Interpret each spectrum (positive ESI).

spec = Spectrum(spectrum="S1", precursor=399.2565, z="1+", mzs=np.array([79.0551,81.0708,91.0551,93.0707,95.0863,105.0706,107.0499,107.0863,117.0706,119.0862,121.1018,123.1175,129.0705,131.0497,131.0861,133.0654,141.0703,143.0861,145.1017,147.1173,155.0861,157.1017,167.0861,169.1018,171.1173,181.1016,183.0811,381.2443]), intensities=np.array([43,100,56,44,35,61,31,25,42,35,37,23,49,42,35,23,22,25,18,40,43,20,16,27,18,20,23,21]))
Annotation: Level 3: related to the [M+H]+ ion of terpestacin, CC1=CCC2(C)C(=O)C(=O)C(=C(C)CO)C2CCC(C)C(O)CCC(C)=CCC1, with -H4 (-4.0313 Da). So [M+H]+ of C25H34O4. The scaffold is a hypothesis. Elutes at 6.0 min.
Assigned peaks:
79.0551 = C6H7+
81.0708 = C6H9+
91.0551 = C7H7+
93.0707 = C7H9+
95.0863 = C7H11+
105.0706 = C8H9+
107.0863 = C8H11+
117.0706 = C9H9+
119.0862 = C9H11+
121.1018 = C9H13+
123.1175 = C9H15+
129.0705 = C10H9+
131.0497 = C9H7O+
131.0861 = C10H11+
133.0654 = C9H9O+
141.0703 = C11H9+
143.0861 = C11H11+
145.1017 = C11H13+
147.1173 = C11H15+
155.0861 = C12H11+
157.1017 = C12H13+
167.0861 = C13H11+
169.1018 = C13H13+
171.1173 = C13H15+
181.1016 = C14H13+
183.0811 = C13H11O+
381.2443 = C25H33O3+ (loss of H2O)

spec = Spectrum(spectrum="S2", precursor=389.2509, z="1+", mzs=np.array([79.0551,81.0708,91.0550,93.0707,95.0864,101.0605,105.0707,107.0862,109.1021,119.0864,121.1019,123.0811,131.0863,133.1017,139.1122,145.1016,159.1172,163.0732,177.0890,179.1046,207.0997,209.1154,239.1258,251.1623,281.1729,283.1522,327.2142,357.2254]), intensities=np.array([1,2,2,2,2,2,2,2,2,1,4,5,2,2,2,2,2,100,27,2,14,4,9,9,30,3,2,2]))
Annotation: Not annotated. Elutes at 6.0 min.

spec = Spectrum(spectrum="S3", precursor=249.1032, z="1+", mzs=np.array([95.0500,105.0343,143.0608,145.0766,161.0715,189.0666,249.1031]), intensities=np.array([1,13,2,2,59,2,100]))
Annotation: Ion C16H13N2O+, likely [M+H]+ of C16H12N2O; structure open. Confidence 0.99. Elutes at 6.0 min.
Assigned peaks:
105.0343 = C7H5O+
161.0715 = C9H9N2O+ (loss of C7H4)
249.1031 = C16H13N2O+ (precursor)
Structure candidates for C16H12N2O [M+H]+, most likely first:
(4-methylquinazolin-2-yl)-phenylmethanone, Cc1nc(C(=O)c2ccccc2)nc2ccccc12 (0.33)
(4-aminoquinolin-2-yl)-phenylmethanone, Nc1cc(C(=O)c2ccccc2)nc2ccccc12 (0.09)
other (0.58)

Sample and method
Listed for the study as a whole: Epicoccum, Bacillus
Instrument: Q Exactive
Preparation in this study: Crude extracts of 1 L cultures grown for 1 week; analysed on a Q Exactive mass spectrometer.
Study design: Crude extracts of fungal and bacterial strains isolated from citrus trees under high citrus greening (HLB) pressure were profiled by LC-MS. All strains inhibited Liberibacter crescens in vitro. The design has no replicated comparison groups.
Time: 1 week
Material: crude extract of culture
Project: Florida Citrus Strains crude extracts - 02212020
Keywords: citrus
